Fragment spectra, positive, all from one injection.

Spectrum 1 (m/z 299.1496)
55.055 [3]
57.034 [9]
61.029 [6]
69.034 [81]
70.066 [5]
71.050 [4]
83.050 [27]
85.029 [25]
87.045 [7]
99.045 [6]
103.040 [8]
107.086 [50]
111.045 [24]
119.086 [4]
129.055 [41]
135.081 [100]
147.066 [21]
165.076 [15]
C15H23O6+; most likely C15H22O6 as [M+H]+. No structure assigned. (p = 0.98). RT 8.9 min.
Fragment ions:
  57.034: C3H5O+
  61.029: C2H5O2+
  69.034: C4H5O+
  71.050: C4H7O+
  83.050: C5H7O+
  85.029: C4H5O2+
  87.045: C4H7O2+
  99.045: C5H7O2+
  103.040: C4H7O3+ (C11H16O3 lost)
  107.086: C8H11+ (C7H12O6 lost)
  111.045: C6H7O2+ (C9H16O4 lost)
  129.055: C6H9O3+ (C9H14O3 lost)
  135.081: C9H11O+ (C6H12O5 lost)
  147.066: C6H11O4+ (C9H12O2 lost)
  165.076: C6H13O5+ (C9H10O lost)
Structure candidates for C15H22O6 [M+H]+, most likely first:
  Cc1ccc(C2OCC(O)C(C(O)C(O)CO)O2)cc1C, p=0.14
  Cc1ccc(C2OC(CO)C(O)C(C(O)CO)O2)cc1C, p=0.11
  Cc1ccc(C2OCC(O)C(C(O)C(O)CO)O2)c(C)c1, p=0.05
  none of these, p=0.70

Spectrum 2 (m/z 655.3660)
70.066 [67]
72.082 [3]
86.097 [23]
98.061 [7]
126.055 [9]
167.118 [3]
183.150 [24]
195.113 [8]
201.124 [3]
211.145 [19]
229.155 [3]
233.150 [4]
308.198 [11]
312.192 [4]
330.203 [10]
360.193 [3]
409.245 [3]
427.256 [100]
C30H51N6O10+; most likely C30H50N6O10 as [M+H]+. No structure assigned. Class: Polypeptides. (p = 0.99). RT 9.5 min.
Fragment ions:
  70.066: C4H8N+
  86.097: C5H12N+
  98.061: C5H8NO+
  126.055: C6H8NO2+
  183.150: C10H19N2O+
  195.113: C10H15N2O2+
  211.145: C11H19N2O2+
  308.198: C16H26N3O3+

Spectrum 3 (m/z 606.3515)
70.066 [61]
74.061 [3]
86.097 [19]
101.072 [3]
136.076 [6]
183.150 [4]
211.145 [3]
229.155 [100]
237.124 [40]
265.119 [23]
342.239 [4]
C30H48N5O8+; most likely C30H47N5O8 as [M+H]+. No structure assigned. Class: Polypeptides. (p = 0.99). RT 9.1 min.
Fragment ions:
  70.066: C4H8N+
  86.097: C5H12N+
  136.076: C8H10NO+
  183.150: C10H19N2O+
  229.155: C11H21N2O3+
  237.124: C12H17N2O3+
  265.119: C13H17N2O4+

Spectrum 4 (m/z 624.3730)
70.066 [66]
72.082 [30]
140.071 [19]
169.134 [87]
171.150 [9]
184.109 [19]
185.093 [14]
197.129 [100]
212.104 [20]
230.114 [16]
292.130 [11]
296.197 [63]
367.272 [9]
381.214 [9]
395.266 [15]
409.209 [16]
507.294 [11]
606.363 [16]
C29H50N7O8+; most likely C29H49N7O8 as [M+H]+. No structure assigned. Class: Carboxylic acids and derivatives. (p = 0.96). RT 9.8 min.
Fragment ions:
  70.066: C4H8N+
  72.082: C4H10N+
  140.071: C7H10NO2+
  169.134: C9H17N2O+
  171.150: C9H19N2O+
  184.109: C8H14N3O2+
  185.093: C8H13N2O3+
  197.129: C10H17N2O2+
  212.104: C9H14N3O3+
  230.114: C9H16N3O4+
  292.130: C14H18N3O4+
  296.197: C15H26N3O3+
  367.272: C19H35N4O3+
  381.214: C18H29N4O5+
  409.209: C19H29N4O6+
  507.294: C24H39N6O6+ (C5H11NO2 lost)
  606.363: C29H48N7O7+ (H2O lost)
Structure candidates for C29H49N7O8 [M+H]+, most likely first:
  CC(C)C1NC(=O)C(C(C)C)NC(=O)C(C(C)C)NC(=O)C2CCCN2C(=O)C(C(C)O)NC(=O)C(CCC(N)=O)NC1=O (in silico), p=0.13
  none of these, p=0.87

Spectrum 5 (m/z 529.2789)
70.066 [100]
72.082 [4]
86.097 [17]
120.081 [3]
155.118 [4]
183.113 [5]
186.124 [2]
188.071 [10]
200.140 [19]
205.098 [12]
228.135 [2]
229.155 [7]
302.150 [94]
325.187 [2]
C26H37N6O6+; most likely C26H36N6O6 as [M+H]+. No structure assigned. (p = 0.99). RT 9.0 min.
Fragment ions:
  70.066: C4H8N+
  72.082: C4H10N+
  86.097: C5H12N+
  155.118: C8H15N2O+
  183.113: C9H15N2O2+
  188.071: C11H10NO2+
  200.140: C9H18N3O2+
  205.098: C11H13N2O2+
  229.155: C11H21N2O3+
  302.150: C16H20N3O3+

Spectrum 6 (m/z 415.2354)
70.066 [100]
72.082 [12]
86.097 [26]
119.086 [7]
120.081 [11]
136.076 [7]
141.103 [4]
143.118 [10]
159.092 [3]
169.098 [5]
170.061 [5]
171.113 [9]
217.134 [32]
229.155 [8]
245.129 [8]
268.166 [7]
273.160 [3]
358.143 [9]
C22H31N4O4+; most likely C22H30N4O4 as [M+H]+. No structure assigned. Class: Carboxylic acids and derivatives. (p = 0.95). RT 9.5 min.
Fragment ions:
  70.066: C4H8N+
  72.082: C4H10N+
  86.097: C5H12N+
  119.086: C9H11+
  120.081: C8H10N+
  136.076: C8H10NO+
  143.118: C7H15N2O+
  169.098: C8H13N2O2+
  170.061: C11H8NO+
  171.113: C8H15N2O2+
  217.134: C13H17N2O+ (C9H14N2O3 lost)
  229.155: C11H21N2O3+ (C11H10N2O lost)
  245.129: C14H17N2O2+ (C8H14N2O2 lost)
  268.166: C13H22N3O3+ (C9H9NO lost)
Structure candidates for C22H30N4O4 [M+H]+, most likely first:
  CC1NC(=O)C(C(C)C)NC(=O)C(Cc2ccccc2)NC(=O)C2CCCN2C1=O (in silico), p=0.06
  CC1NC(=O)C2CCCN2C(=O)C(Cc2ccccc2)NC(=O)C(C(C)C)NC1=O (in silico), p=0.06
  none of these, p=0.88

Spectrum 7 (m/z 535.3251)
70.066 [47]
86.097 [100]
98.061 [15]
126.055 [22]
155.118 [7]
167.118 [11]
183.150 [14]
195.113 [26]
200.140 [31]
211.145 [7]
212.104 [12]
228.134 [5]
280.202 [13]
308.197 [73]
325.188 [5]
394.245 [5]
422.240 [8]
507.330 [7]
C26H43N6O6+; most likely C26H42N6O6 as [M+H]+. No structure assigned. Class: Carboxylic acids and derivatives. (p = 1.00). RT 8.5 min.
Fragment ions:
  70.066: C4H8N+
  86.097: C5H12N+
  98.061: C5H8NO+
  126.055: C6H8NO2+
  155.118: C8H15N2O+
  167.118: C9H15N2O+
  183.150: C10H19N2O+
  195.113: C10H15N2O2+
  200.140: C9H18N3O2+
  211.145: C11H19N2O2+
  212.104: C9H14N3O3+
  228.134: C10H18N3O3+
  280.202: C15H26N3O2+
  308.197: C16H26N3O3+
  325.188: C15H25N4O4+
  394.245: C19H32N5O4+ (C7H11NO2 lost)
  422.240: C20H32N5O5+ (C6H11NO lost)
  507.330: C25H43N6O5+ (CO lost)

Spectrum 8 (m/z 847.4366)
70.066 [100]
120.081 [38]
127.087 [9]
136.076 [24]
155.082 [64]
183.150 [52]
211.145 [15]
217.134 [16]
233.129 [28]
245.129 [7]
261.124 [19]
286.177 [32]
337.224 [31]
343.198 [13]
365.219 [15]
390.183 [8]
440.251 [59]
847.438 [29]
C43H59N8O10+; most likely C43H58N8O10 as [M+H]+. No structure assigned. Class: Polypeptides. (p = 0.95). RT 9.6 min.
Fragment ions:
  70.066: C4H8N+
  120.081: C8H10N+
  127.087: C6H11N2O+
  136.076: C8H10NO+
  155.082: C7H11N2O2+
  183.150: C10H19N2O+
  211.145: C11H19N2O2+
  217.134: C13H17N2O+
  233.129: C13H17N2O2+
  245.129: C14H17N2O2+
  261.124: C14H17N2O3+
  286.177: C13H24N3O4+
  390.183: C23H24N3O3+
  847.438: C43H59N8O10+ precursor

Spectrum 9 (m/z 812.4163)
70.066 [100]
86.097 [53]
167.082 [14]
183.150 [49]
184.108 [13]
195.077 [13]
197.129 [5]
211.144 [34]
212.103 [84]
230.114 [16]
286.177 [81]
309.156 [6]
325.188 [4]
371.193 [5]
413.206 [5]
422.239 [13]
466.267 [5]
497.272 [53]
The ion is C35H58N9O13+. (p = 0.94). RT 8.5 min.
Fragment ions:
  70.066: C4H8N+
  86.097: C5H12N+
  167.082: C8H11N2O2+
  183.150: C10H19N2O+
  184.108: C8H14N3O2+
  195.077: C9H11N2O3+
  197.129: C10H17N2O2+
  211.144: C11H19N2O2+
  212.103: C9H14N3O3+
  230.114: C9H16N3O4+
  286.177: C13H24N3O4+
  371.193: C15H31O10+
  413.206: C19H25N8O3+
  422.239: C19H36NO9+

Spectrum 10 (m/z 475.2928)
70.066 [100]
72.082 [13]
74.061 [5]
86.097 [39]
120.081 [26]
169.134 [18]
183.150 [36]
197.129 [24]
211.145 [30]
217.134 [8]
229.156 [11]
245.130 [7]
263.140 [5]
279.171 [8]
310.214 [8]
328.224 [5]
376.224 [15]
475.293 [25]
C25H39N4O5+; most likely C25H38N4O5 as [M+H]+. No structure assigned. Class: Polypeptides. (p = 0.92). RT 9.3 min.
Fragment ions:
  70.066: C4H8N+
  72.082: C4H10N+
  74.061: C3H8NO+
  86.097: C5H12N+
  120.081: C8H10N+
  169.134: C9H17N2O+
  183.150: C10H19N2O+
  197.129: C10H17N2O2+
  211.145: C11H19N2O2+
  217.134: C13H17N2O+
  229.156: C11H21N2O3+
  245.130: C14H17N2O2+
  263.140: C14H19N2O3+
  279.171: C15H23N2O3+ (C10H16N2O2 lost)
  310.214: C16H28N3O3+ (C9H11NO2 lost)
  328.224: C16H30N3O4+ (C9H9NO lost)
  376.224: C20H30N3O4+ (C5H9NO lost)
  475.293: C25H39N4O5+ precursor
Structure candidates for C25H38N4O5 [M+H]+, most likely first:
  CC(C)CC(NC(=O)C1CCCN1C(=O)C(N)C(C)C)C(=O)NC(Cc1ccccc1)C(=O)O (in silico), p=0.09
  CCC(C)C(NC(=O)C1CCCN1C(=O)C(N)C(C)C)C(=O)NC(Cc1ccccc1)C(=O)O (in silico), p=0.04
  none of these, p=0.87

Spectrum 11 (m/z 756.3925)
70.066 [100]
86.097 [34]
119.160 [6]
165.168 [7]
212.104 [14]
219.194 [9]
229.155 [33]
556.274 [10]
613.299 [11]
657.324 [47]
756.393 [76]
No annotation. RT 9.0 min.

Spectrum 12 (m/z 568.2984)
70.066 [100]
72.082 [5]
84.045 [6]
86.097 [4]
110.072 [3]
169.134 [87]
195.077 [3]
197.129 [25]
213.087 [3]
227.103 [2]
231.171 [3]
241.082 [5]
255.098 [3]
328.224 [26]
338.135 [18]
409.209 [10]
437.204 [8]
C26H42N5O9+; most likely C26H41N5O9 as [M+H]+. No structure assigned. Class: Polypeptides. (p = 0.99). RT 8.8 min.
Fragment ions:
  70.066: C4H8N+
  72.082: C4H10N+
  84.045: C4H6NO+
  86.097: C5H12N+
  169.134: C9H17N2O+
  197.129: C10H17N2O2+
  241.082: C10H13N2O5+
  328.224: C16H30N3O4+
  338.135: C15H20N3O6+
  409.209: C19H29N4O6+ (C7H13NO3 lost)
  437.204: C20H29N4O7+ (C6H13NO2 lost)
Structure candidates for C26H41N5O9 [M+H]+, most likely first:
  CC(C)CC(NC(=O)C(NC(=O)C1CCCN1C(=O)C(CCC(=O)O)NC(=O)C1CCC(=O)N1)C(C)C)C(=O)O (in silico), p=0.12
  none of these, p=0.88

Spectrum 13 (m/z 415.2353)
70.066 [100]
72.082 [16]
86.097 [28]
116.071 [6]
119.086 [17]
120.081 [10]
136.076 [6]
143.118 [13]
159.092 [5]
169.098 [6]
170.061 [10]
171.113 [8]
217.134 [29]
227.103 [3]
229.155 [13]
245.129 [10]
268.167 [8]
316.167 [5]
C22H31N4O4+; most likely C22H30N4O4 as [M+H]+. No structure assigned. Class: Carboxylic acids and derivatives. (p = 0.95). RT 9.1 min.
Fragment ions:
  70.066: C4H8N+
  72.082: C4H10N+
  86.097: C5H12N+
  116.071: C5H10NO2+
  119.086: C9H11+
  120.081: C8H10N+
  136.076: C8H10NO+
  143.118: C7H15N2O+
  159.092: C10H11N2+
  169.098: C8H13N2O2+
  170.061: C11H8NO+
  171.113: C8H15N2O2+
  217.134: C13H17N2O+ (C9H14N2O3 lost)
  229.155: C11H21N2O3+ (C11H10N2O lost)
  245.129: C14H17N2O2+ (C8H14N2O2 lost)
  268.167: C13H22N3O3+ (C9H9NO lost)
  316.167: C17H22N3O3+ (C5H9NO lost)
Structure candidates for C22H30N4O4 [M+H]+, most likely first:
  CC1NC(=O)C(C(C)C)NC(=O)C(Cc2ccccc2)NC(=O)C2CCCN2C1=O (in silico), p=0.06
  CC1NC(=O)C2CCCN2C(=O)C(Cc2ccccc2)NC(=O)C(C(C)C)NC1=O (in silico), p=0.06
  none of these, p=0.88

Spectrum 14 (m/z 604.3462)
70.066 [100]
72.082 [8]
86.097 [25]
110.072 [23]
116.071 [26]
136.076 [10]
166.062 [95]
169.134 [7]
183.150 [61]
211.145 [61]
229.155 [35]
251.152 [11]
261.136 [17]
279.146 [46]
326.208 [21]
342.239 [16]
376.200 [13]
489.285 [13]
C29H46N7O7+; most likely C29H45N7O7 as [M+H]+. No structure assigned. Class: Polypeptides. (p = 0.98). RT 9.4 min.
Fragment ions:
  70.066: C4H8N+
  72.082: C4H10N+
  86.097: C5H12N+
  110.072: C5H8N3+
  116.071: C5H10NO2+
  136.076: C8H10NO+
  166.062: C7H8N3O2+
  169.134: C9H17N2O+
  183.150: C10H19N2O+
  211.145: C11H19N2O2+
  229.155: C11H21N2O3+
  251.152: C12H19N4O2+
  261.136: C13H17N4O2+
  279.146: C13H19N4O3+
  326.208: C16H28N3O4+
  342.239: C17H32N3O4+
  376.200: C18H26N5O4+
  489.285: C24H37N6O5+ (C5H9NO2 lost)

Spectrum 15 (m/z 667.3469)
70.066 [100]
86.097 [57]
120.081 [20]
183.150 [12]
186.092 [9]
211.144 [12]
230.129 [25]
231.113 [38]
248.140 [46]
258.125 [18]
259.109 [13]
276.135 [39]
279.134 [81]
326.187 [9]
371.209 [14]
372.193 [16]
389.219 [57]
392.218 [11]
C34H47N6O8+; most likely C34H46N6O8 as [M+H]+. No structure assigned. Class: Polypeptides. (p = 0.99). RT 9.0 min.
Fragment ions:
  70.066: C4H8N+
  86.097: C5H12N+
  120.081: C8H10N+
  183.150: C10H19N2O+
  186.092: C12H12NO+
  230.129: C13H16N3O+
  231.113: C13H15N2O2+
  248.140: C13H18N3O2+
  258.125: C14H16N3O2+
  259.109: C14H15N2O3+
  276.135: C14H18N3O3+
  279.134: C14H19N2O4+
  326.187: C19H24N3O2+
  372.193: C20H26N3O4+
  392.218: C18H28N6O4+•

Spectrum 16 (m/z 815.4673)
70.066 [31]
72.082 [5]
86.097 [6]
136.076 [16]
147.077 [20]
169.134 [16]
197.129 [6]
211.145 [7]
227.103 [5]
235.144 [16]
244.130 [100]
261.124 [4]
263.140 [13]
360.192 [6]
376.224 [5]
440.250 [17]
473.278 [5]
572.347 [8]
C40H63N8O10+; most likely C40H62N8O10 as [M+H]+. No structure assigned. (p = 0.94). RT 9.1 min.
Fragment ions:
  70.066: C4H8N+
  72.082: C4H10N+
  86.097: C5H12N+
  136.076: C8H10NO+
  147.077: C5H11N2O3+
  169.134: C9H17N2O+
  197.129: C10H17N2O2+
  211.145: C11H19N2O2+
  227.103: C10H15N2O4+
  244.130: C10H18N3O4+
  261.124: C14H17N2O3+
  263.140: C14H19N2O3+
  360.192: C19H26N3O4+
  376.224: C20H30N3O4+
  440.250: C19H38NO10+
  572.347: C30H46N5O6+

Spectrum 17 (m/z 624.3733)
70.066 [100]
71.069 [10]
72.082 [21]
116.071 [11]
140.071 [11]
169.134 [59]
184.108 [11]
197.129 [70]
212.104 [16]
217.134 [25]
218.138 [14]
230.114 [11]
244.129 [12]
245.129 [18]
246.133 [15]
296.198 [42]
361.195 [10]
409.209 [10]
C29H50N7O8+; most likely C29H49N7O8 as [M+H]+. No structure assigned. Class: Carboxylic acids and derivatives. (p = 0.94). RT 9.4 min.
Fragment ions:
  70.066: C4H8N+
  72.082: C4H10N+
  116.071: C5H10NO2+
  140.071: C7H10NO2+
  169.134: C9H17N2O+
  184.108: C8H14N3O2+
  197.129: C10H17N2O2+
  212.104: C9H14N3O3+
  217.134: C13H17N2O+
  230.114: C9H16N3O4+
  244.129: C10H18N3O4+
  245.129: C14H17N2O2+
  296.198: C15H26N3O3+
  409.209: C19H29N4O6+
Structure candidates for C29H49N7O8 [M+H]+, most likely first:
  CC(C)C1NC(=O)C(C(C)C)NC(=O)C(C(C)C)NC(=O)C2CCCN2C(=O)C(C(C)O)NC(=O)C(CCC(N)=O)NC1=O (in silico), p=0.13
  none of these, p=0.87

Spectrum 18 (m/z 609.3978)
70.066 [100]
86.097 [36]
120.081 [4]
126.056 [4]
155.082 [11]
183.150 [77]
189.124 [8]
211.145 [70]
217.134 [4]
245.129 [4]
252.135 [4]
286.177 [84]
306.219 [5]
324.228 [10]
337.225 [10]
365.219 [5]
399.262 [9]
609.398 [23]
C30H53N6O7+; most likely C30H52N6O7 as [M+H]+. No structure assigned. Class: Polypeptides. (p = 0.96). RT 9.6 min.
Fragment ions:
  70.066: C4H8N+
  86.097: C5H12N+
  155.082: C7H11N2O2+
  183.150: C10H19N2O+
  189.124: C8H17N2O3+
  211.145: C11H19N2O2+
  252.135: C12H18N3O3+
  286.177: C13H24N3O4+
  306.219: C17H28N3O2+
  337.225: C17H29N4O3+
  365.219: C18H29N4O4+
  399.262: C19H35N4O5+
  609.398: C30H53N6O7+ precursor

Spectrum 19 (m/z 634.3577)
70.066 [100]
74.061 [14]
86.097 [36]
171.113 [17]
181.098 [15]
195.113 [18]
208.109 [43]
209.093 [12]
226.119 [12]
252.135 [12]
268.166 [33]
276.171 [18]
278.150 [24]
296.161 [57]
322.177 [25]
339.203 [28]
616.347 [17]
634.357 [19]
C30H48N7O8+; most likely C30H47N7O8 as [M+H]+. No structure assigned. Class: Carboxylic acids and derivatives. (p = 0.99). RT 8.4 min.
Fragment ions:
  70.066: C4H8N+
  74.061: C3H8NO+
  86.097: C5H12N+
  171.113: C8H15N2O2+
  181.098: C9H13N2O2+
  195.113: C10H15N2O2+
  208.109: C10H14N3O2+
  209.093: C10H13N2O3+
  226.119: C10H16N3O3+
  252.135: C12H18N3O3+
  268.166: C13H22N3O3+
  276.171: C15H22N3O2+
  278.150: C14H20N3O3+
  296.161: C14H22N3O4+
  322.177: C16H24N3O4+
  616.347: C30H46N7O7+ (H2O lost)
  634.357: C30H48N7O8+ precursor

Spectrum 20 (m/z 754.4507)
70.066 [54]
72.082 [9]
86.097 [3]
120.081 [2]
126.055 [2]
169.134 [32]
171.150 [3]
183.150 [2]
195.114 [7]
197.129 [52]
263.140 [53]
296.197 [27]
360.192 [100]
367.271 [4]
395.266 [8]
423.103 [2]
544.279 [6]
C39H60N7O8+; most likely C39H59N7O8 as [M+H]+. No structure assigned. Class: Polypeptides. (p = 0.98). RT 9.5 min.
Fragment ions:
  70.066: C4H8N+
  72.082: C4H10N+
  169.134: C9H17N2O+
  195.114: C10H15N2O2+
  197.129: C10H17N2O2+
  263.140: C14H19N2O3+
  296.197: C15H26N3O3+
  360.192: C19H26N3O4+
  544.279: C27H38N5O7+
Structure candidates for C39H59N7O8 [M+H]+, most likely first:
  CC(C)C(NC(=O)C1CCCN1)C(=O)NC(C(=O)NC(C(=O)N1CCCC1C(=O)N1CCCC1C(=O)NC(Cc1ccccc1)C(=O)O)C(C)C)C(C)C (in silico), p=0.08
  CC(C)C(N)C(=O)N1CCCC1C(=O)NC(C(=O)NC(C(=O)N1CCCC1C(=O)N1CCCC1C(=O)NC(Cc1ccccc1)C(=O)O)C(C)C)C(C)C (in silico), p=0.04
  none of these, p=0.88

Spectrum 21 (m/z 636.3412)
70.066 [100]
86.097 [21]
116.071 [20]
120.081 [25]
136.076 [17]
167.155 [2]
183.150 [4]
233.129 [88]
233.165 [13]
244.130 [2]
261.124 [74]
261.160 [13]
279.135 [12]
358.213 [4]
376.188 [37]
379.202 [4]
C34H46N5O7+; most likely C34H45N5O7 as [M+H]+. No structure assigned. (p = 1.00). RT 8.9 min.
Fragment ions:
  70.066: C4H8N+
  86.097: C5H12N+
  116.071: C5H10NO2+
  120.081: C8H10N+
  136.076: C8H10NO+
  183.150: C10H19N2O+
  233.129: C13H17N2O2+
  233.165: C14H21N2O+
  261.124: C14H17N2O3+
  261.160: C15H21N2O2+
  279.135: C14H19N2O4+
  376.188: C19H26N3O5+
  379.202: C23H27N2O3+
Structure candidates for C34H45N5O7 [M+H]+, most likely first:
  CCC(C)C(NC(=O)C(N)Cc1ccccc1)C(=O)N1CCCC1C(=O)NC(Cc1ccc(O)cc1)C(=O)N1CCCC1C(=O)O (in silico), p=0.07
  CC(C)CC(NC(=O)C(N)Cc1ccccc1)C(=O)N1CCCC1C(=O)NC(Cc1ccc(O)cc1)C(=O)N1CCCC1C(=O)O (in silico), p=0.03
  none of these, p=0.90

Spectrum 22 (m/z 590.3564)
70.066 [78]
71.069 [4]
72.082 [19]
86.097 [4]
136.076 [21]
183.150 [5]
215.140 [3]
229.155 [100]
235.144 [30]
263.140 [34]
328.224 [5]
C30H48N5O7+; most likely C30H47N5O7 as [M+H]+. No structure assigned. Class: Polypeptides. (p = 0.96). RT 9.0 min.
Fragment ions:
  70.066: C4H8N+
  72.082: C4H10N+
  136.076: C8H10NO+
  183.150: C10H19N2O+
  229.155: C11H21N2O3+
  235.144: C13H19N2O2+
  263.140: C14H19N2O3+
  328.224: C16H30N3O4+

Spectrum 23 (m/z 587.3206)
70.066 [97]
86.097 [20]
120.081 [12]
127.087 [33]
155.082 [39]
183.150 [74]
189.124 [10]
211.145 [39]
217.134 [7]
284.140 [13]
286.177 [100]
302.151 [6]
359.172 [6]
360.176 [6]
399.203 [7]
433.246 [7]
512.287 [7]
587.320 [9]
C29H43N6O7+; most likely C29H42N6O7 as [M+H]+. No structure assigned. Class: Polypeptides. (p = 0.98). RT 8.4 min.
Fragment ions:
  70.066: C4H8N+
  86.097: C5H12N+
  120.081: C8H10N+
  127.087: C6H11N2O+
  155.082: C7H11N2O2+
  183.150: C10H19N2O+
  189.124: C8H17N2O3+
  211.145: C11H19N2O2+
  217.134: C13H17N2O+
  284.140: C16H18N3O2+
  286.177: C13H24N3O4+
  302.151: C16H20N3O3+
  399.203: C21H27N4O4+ (C8H16N2O3 lost)
  433.246: C22H33N4O5+ (C7H10N2O2 lost)
  587.320: C29H43N6O7+ precursor
Structure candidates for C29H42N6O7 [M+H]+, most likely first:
  CC(C)CC(NC(=O)C1CCCN1C(=O)C(Cc1ccccc1)NC(=O)C1CCCN1C(=O)CN)C(=O)NCC(=O)O (in silico), p=0.18
  none of these, p=0.82

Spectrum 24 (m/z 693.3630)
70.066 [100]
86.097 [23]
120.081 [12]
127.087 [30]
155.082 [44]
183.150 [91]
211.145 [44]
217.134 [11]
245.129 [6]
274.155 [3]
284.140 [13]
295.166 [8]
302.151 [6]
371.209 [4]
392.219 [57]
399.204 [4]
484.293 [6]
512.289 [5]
C36H49N6O8+; most likely C36H48N6O8 as [M+H]+. No structure assigned. Class: Polypeptides. (p = 0.94). RT 9.5 min.
Fragment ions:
  70.066: C4H8N+
  86.097: C5H12N+
  120.081: C8H10N+
  127.087: C6H11N2O+
  155.082: C7H11N2O2+
  183.150: C10H19N2O+
  211.145: C11H19N2O2+
  217.134: C13H17N2O+
  245.129: C14H17N2O2+
  284.140: C16H18N3O2+
  295.166: C15H23N2O4+
  302.151: C16H20N3O3+
  392.219: C20H30N3O5+
  512.289: C27H38N5O5+ (C9H11NO3 lost)

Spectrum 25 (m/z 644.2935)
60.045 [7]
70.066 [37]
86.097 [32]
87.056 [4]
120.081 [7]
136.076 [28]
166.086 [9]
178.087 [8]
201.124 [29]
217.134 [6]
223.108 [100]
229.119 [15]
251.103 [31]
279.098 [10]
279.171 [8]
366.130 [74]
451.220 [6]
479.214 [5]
C31H42N5O10+; most likely C31H41N5O10 as [M+H]+. No structure assigned. Class: Polypeptides. (p = 0.99). RT 9.7 min.
Fragment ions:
  60.045: C2H6NO+
  70.066: C4H8N+
  86.097: C5H12N+
  87.056: C3H7N2O+
  120.081: C8H10N+
  136.076: C8H10NO+
  166.086: C9H12NO2+
  178.087: C10H12NO2+
  201.124: C9H17N2O3+
  217.134: C13H17N2O+
  223.108: C11H15N2O3+
  229.119: C10H17N2O4+
  251.103: C12H15N2O4+
  279.098: C13H15N2O5+
  279.171: C15H23N2O3+
  366.130: C16H20N3O7+
  451.220: C21H31N4O7+ (C10H11NO3 lost)
  479.214: C22H31N4O8+ (C9H11NO2 lost)

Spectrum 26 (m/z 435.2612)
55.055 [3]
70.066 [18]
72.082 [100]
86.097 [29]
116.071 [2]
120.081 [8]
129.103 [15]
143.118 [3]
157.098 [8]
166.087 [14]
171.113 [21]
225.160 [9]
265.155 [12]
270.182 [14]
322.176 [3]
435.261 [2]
C22H35N4O5+; most likely C22H34N4O5 as [M+H]+. No structure assigned. Class: Polypeptides. (p = 0.97). RT 8.7 min.
Fragment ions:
  70.066: C4H8N+
  72.082: C4H10N+
  86.097: C5H12N+
  120.081: C8H10N+
  129.103: C6H13N2O+
  157.098: C7H13N2O2+
  166.087: C9H12NO2+
  171.113: C8H15N2O2+
  225.160: C12H21N2O2+
  265.155: C14H21N2O3+ (C8H14N2O2 lost)
  270.182: C13H24N3O3+ (C9H11NO2 lost)
  435.261: C22H35N4O5+ precursor

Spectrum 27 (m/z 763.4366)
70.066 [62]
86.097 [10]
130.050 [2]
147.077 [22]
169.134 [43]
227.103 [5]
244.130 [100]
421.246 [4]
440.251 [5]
C36H59N8O10+; most likely C36H58N8O10 as [M+H]+. No structure assigned. Class: Polypeptides. (p = 0.99). RT 9.8 min.
Fragment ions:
  70.066: C4H8N+
  86.097: C5H12N+
  147.077: C5H11N2O3+
  169.134: C9H17N2O+
  227.103: C10H15N2O4+
  244.130: C10H18N3O4+

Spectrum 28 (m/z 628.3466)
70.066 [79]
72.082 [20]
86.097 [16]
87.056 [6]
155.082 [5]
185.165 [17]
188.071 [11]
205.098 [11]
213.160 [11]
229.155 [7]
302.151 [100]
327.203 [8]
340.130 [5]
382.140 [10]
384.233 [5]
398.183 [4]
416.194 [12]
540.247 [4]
C31H46N7O7+; most likely C31H45N7O7 as [M+H]+. No structure assigned. Class: Polypeptides. (p = 0.93). RT 8.6 min.
Fragment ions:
  70.066: C4H8N+
  72.082: C4H10N+
  86.097: C5H12N+
  87.056: C3H7N2O+
  155.082: C7H11N2O2+
  185.165: C10H21N2O+
  188.071: C11H10NO2+
  205.098: C11H13N2O2+
  213.160: C11H21N2O2+
  229.155: C11H21N2O3+
  302.151: C16H20N3O3+
  340.130: C18H18N3O4+
  384.233: C27H30NO+
  398.183: C20H24N5O4+
  416.194: C20H26N5O5+
  540.247: C27H34N5O7+ (C4H12N2 lost)

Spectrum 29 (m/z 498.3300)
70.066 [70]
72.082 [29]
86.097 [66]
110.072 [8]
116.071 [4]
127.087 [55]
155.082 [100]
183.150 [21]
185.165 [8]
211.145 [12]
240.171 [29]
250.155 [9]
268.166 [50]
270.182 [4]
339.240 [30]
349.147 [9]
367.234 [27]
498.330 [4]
C24H44N5O6+; most likely C24H43N5O6 as [M+H]+. No structure assigned. Class: Polypeptides. (p = 0.99). RT 8.8 min.
Fragment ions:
  70.066: C4H8N+
  72.082: C4H10N+
  86.097: C5H12N+
  110.072: C5H8N3+
  116.071: C5H10NO2+
  127.087: C6H11N2O+
  155.082: C7H11N2O2+
  183.150: C10H19N2O+
  185.165: C10H21N2O+
  211.145: C11H19N2O2+
  240.171: C12H22N3O2+
  250.155: C13H20N3O2+
  268.166: C13H22N3O3+
  270.182: C13H24N3O3+
  339.240: C17H31N4O3+ (C7H13NO3 lost)
  367.234: C18H31N4O4+ (C6H13NO2 lost)
  498.330: C24H44N5O6+ precursor

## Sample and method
Species: Pseudomonas vranovensis
Instrument: Q Exactive
Study design: Soil bacterial isolates from a citizen-science antibiotic discovery project were grown and extracted for LC-MS/MS. The dataset was used to mine non-ribosomal peptides by matching spectra to genomes. Runs are one per strain plus blanks or controls, with no treatment groups.
Preparation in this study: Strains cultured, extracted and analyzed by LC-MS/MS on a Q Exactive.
Strain: T-26
Data set: Tiny Earth JGI strains Batch 1
Keywords: Tiny Earth, JGI, Antibiotic Discovery
